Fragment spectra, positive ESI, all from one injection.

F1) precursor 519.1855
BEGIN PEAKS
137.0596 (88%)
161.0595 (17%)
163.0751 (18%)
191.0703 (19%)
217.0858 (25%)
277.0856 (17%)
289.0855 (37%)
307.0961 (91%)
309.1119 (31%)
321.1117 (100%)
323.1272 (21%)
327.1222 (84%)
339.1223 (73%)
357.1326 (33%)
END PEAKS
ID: Composition C26H31O11+; not identified further. RT 4.9 min.
Peaks: 137.0596 = C8H9O2+; 161.0595 = C10H9O2+; 163.0751 = C10H11O2+; 191.0703 = C11H11O3+; 217.0858 = C13H13O3+; 277.0856 = C18H13O3+; 307.0961 = C19H15O4+; 309.1119 = C19H17O4+; 321.1117 = C20H17O4+ (C6H14O7 lost); 323.1272 = C20H19O4+ (C6H12O7 lost); 327.1222 = C19H19O5+ (C7H12O6 lost); 339.1223 = C20H19O5+ (C6H12O6 lost); 357.1326 = C20H21O6+ (C6H10O5 lost)

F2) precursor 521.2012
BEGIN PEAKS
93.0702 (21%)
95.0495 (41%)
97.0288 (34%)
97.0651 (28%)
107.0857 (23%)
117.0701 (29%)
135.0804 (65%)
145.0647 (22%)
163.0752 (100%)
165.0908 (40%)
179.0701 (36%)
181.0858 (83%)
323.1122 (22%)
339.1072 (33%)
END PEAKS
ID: Composition C26H33O11+; not identified further. RT 4.8 min.
Peaks: 93.0702 = C7H9+; 95.0495 = C6H7O+; 97.0288 = C5H5O2+; 97.0651 = C6H9O+; 107.0857 = C8H11+; 117.0701 = C9H9+; 135.0804 = C9H11O+; 145.0647 = C10H9O+; 163.0752 = C10H11O2+; 165.0908 = C10H13O2+; 179.0701 = C10H11O3+; 181.0858 = C10H13O3+; 323.1122 = C16H19O7+ (C10H14O4 lost); 339.1072 = C16H19O8+ (C10H14O3 lost)

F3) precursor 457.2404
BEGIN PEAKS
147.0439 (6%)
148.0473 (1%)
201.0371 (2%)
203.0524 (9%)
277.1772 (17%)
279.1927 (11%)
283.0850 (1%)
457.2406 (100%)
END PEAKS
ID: Likely formula C21H38O9 ([M+Na]+, ion C21H38NaO9+). RT 4.3 min.
Peaks: 147.0439 = C9H7O2+; 201.0371 = C6H10NaO6+; 203.0524 = C6H12NaO6+; 277.1772 = C15H26NaO3+ (C6H12O6 lost); 279.1927 = C15H28NaO3+ (C6H10O6 lost); 457.2406 = C21H38NaO9+ (precursor)

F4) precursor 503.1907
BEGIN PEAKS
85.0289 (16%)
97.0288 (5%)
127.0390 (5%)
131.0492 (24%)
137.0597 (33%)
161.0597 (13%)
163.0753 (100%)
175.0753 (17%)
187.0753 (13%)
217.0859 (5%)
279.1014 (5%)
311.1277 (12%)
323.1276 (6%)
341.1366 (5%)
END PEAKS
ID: Composition C26H31O10+; not identified further. RT 4.1 min.
Peaks: 85.0289 = C4H5O2+; 97.0288 = C5H5O2+; 127.0390 = C6H7O3+; 131.0492 = C9H7O+; 137.0597 = C8H9O2+; 161.0597 = C10H9O2+; 163.0753 = C10H11O2+; 175.0753 = C11H11O2+; 187.0753 = C12H11O2+; 217.0859 = C13H13O3+; 279.1014 = C18H15O3+; 311.1277 = C19H19O4+ (C7H12O6 lost); 323.1276 = C20H19O4+ (C6H12O6 lost)

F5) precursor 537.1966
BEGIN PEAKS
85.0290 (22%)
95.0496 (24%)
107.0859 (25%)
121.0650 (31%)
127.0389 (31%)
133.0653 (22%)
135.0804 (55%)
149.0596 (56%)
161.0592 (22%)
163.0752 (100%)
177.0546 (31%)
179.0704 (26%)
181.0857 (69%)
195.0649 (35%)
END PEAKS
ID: Composition C26H33O12+; not identified further. RT 4.6 min.
Peaks: 85.0290 = C4H5O2+; 95.0496 = C6H7O+; 107.0859 = C8H11+; 121.0650 = C8H9O+; 127.0389 = C6H7O3+; 133.0653 = C9H9O+; 135.0804 = C9H11O+; 149.0596 = C9H9O2+; 161.0592 = C10H9O2+; 163.0752 = C10H11O2+; 177.0546 = C10H9O3+; 179.0704 = C10H11O3+; 181.0857 = C10H13O3+; 195.0649 = C10H11O4+

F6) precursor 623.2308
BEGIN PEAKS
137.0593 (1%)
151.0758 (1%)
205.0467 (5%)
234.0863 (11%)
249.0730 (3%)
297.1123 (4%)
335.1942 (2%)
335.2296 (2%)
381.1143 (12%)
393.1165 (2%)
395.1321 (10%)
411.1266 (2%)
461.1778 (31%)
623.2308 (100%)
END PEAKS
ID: Likely formula C28H40O14 ([M+Na]+, ion C28H40NaO14+). Likely class: Lignan glycosides. RT 4.2 min.
Peaks: 137.0593 = C8H9O2+; 151.0758 = C9H11O2+; 205.0467 = C9H10NaO4+; 234.0863 = C11H15NaO4+•; 249.0730 = C11H14NaO5+; 297.1123 = C18H17O4+; 381.1143 = C16H22NaO9+; 411.1266 = C17H24NaO10+; 461.1778 = C22H30NaO9+ (C6H10O5 lost); 623.2308 = C28H40NaO14+ (precursor)
Structure candidates for C28H40O14 [M+Na]+, most likely first: COc1cc(CCCO)cc(OC)c1OC(CO)C(O)c1cc(OC)c(OC2OC(CO)C(O)C(O)C2O)c(OC)c1 (in silico): 0.16; not listed: 0.84

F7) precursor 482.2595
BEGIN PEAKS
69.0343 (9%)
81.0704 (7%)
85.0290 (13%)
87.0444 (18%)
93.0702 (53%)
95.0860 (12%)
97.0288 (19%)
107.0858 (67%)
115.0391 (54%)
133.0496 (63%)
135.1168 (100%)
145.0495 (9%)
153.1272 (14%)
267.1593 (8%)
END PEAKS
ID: Likely formula C21H36O11 ([M+NH4]+, ion C21H40NO11+). Likely class: Prenol lipids. RT 4.3 min.
Peaks: 69.0343 = C4H5O+; 81.0704 = C6H9+; 85.0290 = C4H5O2+; 87.0444 = C4H7O2+; 93.0702 = C7H9+; 95.0860 = C7H11+; 97.0288 = C5H5O2+; 107.0858 = C8H11+; 115.0391 = C5H7O3+; 133.0496 = C5H9O4+; 135.1168 = C10H15+; 145.0495 = C6H9O4+; 153.1272 = C10H17O+

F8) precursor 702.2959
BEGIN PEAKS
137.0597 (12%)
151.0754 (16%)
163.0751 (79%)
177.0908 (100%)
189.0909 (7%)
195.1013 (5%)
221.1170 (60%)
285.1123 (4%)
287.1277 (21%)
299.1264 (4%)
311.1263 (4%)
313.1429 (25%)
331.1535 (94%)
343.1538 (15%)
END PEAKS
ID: Likely formula C32H44O16 ([M+NH4]+, ion C32H48NO16+). Likely class: 2-arylbenzofuran flavonoids. RT 4.3 min.
Peaks: 137.0597 = C8H9O2+; 151.0754 = C9H11O2+; 163.0751 = C10H11O2+; 177.0908 = C11H13O2+; 189.0909 = C12H13O2+; 195.1013 = C11H15O3+; 221.1170 = C13H17O3+; 287.1277 = C17H19O4+; 313.1429 = C19H21O4+; 331.1535 = C19H23O5+; 343.1538 = C20H23O5+

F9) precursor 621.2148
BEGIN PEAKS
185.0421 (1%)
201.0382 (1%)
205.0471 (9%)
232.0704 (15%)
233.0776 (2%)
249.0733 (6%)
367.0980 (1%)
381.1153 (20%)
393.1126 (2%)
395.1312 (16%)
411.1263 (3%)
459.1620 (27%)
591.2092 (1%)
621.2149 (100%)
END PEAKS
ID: Likely formula C28H38O14 ([M+Na]+, ion C28H38NaO14+). RT 4.2 min.
Peaks: 205.0471 = C9H10NaO4+; 232.0704 = C11H13NaO4+•; 233.0776 = C11H14NaO4+; 249.0733 = C11H14NaO5+; 381.1153 = C16H22NaO9+; 395.1312 = C17H24NaO9+; 411.1263 = C17H24NaO10+; 459.1620 = C22H28NaO9+ (C6H10O5 lost); 621.2149 = C28H38NaO14+ (precursor)
Structure candidates for C28H38O14 [M+Na]+, most likely first: COc1cc(C=CCO)cc(OC)c1OC(CO)C(O)c1cc(OC)c(OC2OC(CO)C(O)C(O)C2O)c(OC)c1: 0.44; COc1cc(C(O)C(COC2OC(CO)C(O)C(O)C2O)Oc2c(OC)cc(CC=CO)cc2OC)cc(OC)c1O: 0.04; COc1cc(OC(CO)C(O)c2cc(OC)c(OC3OC(CO)C(O)C(O)C3O)c(OC)c2)c(OC)cc1C=CCO: 0.04; not listed: 0.48

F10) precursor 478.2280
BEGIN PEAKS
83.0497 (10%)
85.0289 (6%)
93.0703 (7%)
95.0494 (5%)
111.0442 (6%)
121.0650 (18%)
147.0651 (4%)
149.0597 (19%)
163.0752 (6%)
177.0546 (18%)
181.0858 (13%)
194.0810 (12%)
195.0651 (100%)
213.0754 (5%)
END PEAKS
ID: Likely formula C21H32O11 ([M+NH4]+, ion C21H36NO11+). RT 4.7 min.
Peaks: 83.0497 = C5H7O+; 85.0289 = C4H5O2+; 93.0703 = C7H9+; 95.0494 = C6H7O+; 111.0442 = C6H7O2+; 121.0650 = C8H9O+; 147.0651 = C6H11O4+; 149.0597 = C9H9O2+; 163.0752 = C10H11O2+; 177.0546 = C10H9O3+; 181.0858 = C10H13O3+; 194.0810 = C10H12NO3+; 195.0651 = C10H11O4+; 213.0754 = C10H13O5+

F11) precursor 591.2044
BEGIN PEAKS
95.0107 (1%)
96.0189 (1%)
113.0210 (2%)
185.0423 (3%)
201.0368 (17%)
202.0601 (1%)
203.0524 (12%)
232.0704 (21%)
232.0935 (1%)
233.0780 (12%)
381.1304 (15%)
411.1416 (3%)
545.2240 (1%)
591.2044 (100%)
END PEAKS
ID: Likely formula C27H36O13 ([M+Na]+, ion C27H36NaO13+). RT 4.4 min.
Peaks: 95.0107 = C3H4NaO2+; 113.0210 = C3H6NaO3+; 185.0423 = C6H10NaO5+; 201.0368 = C6H10NaO6+; 203.0524 = C6H12NaO6+; 232.0704 = C11H13NaO4+•; 233.0780 = C11H14NaO4+; 381.1304 = C20H22NaO6+; 411.1416 = C21H24NaO7+ (C6H12O6 lost); 591.2044 = C27H36NaO13+ (precursor)
Structure candidates for C27H36O13 [M+Na]+, most likely first: Guaiacylglycerol beta-sinapyl ether 7-O-glucoside, COc1cc(C(OC2OC(CO)C(O)C(O)C2O)C(CO)Oc2c(OC)cc(C=CCO)cc2OC)ccc1O: 0.46; COc1cc(C=CCO)ccc1OC(CO)C(OC1OC(CO)C(O)C(O)C1O)c1cc(OC)c(O)c(OC)c1: 0.13; Citrusin B, COc1cc(C(O)C(CO)Oc2c(OC)cc(C=CCO)cc2OC)ccc1OC1OC(CO)C(O)C(O)C1O: 0.06; not listed: 0.35

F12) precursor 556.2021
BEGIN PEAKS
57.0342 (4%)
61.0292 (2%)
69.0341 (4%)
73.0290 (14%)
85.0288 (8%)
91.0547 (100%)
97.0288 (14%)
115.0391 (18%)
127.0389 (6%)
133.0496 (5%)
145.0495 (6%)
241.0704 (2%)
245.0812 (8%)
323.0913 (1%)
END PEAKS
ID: Likely formula C25H30O13 ([M+NH4]+, ion C25H34NO13+). RT 4.9 min.
Peaks: 73.0290 = C3H5O2+; 85.0288 = C4H5O2+; 91.0547 = C7H7+; 97.0288 = C5H5O2+; 115.0391 = C5H7O3+; 127.0389 = C6H7O3+; 133.0496 = C5H9O4+; 145.0495 = C6H9O4+; 245.0812 = C14H13O4+
Structure candidates for C25H30O13 [M+NH4]+, most likely first: O=C(OCc1ccccc1)c1cc(O)ccc1OC1OC(COC2OCC(O)C(O)C2O)C(O)C(O)C1O (in silico): 0.08; O=C(OCc1ccccc1)c1c(O)cccc1OC1OC(COC2OCC(O)C(O)C2O)C(O)C(O)C1O (in silico): 0.05; O=C(OCc1ccccc1)c1ccc(OC2OC(COC3OCC(O)C(O)C3O)C(O)C(O)C2O)cc1O: 0.04; not listed: 0.83

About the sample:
Sample origin: Valeriana officinalis
Instrument: Orbitrap Fusion
Study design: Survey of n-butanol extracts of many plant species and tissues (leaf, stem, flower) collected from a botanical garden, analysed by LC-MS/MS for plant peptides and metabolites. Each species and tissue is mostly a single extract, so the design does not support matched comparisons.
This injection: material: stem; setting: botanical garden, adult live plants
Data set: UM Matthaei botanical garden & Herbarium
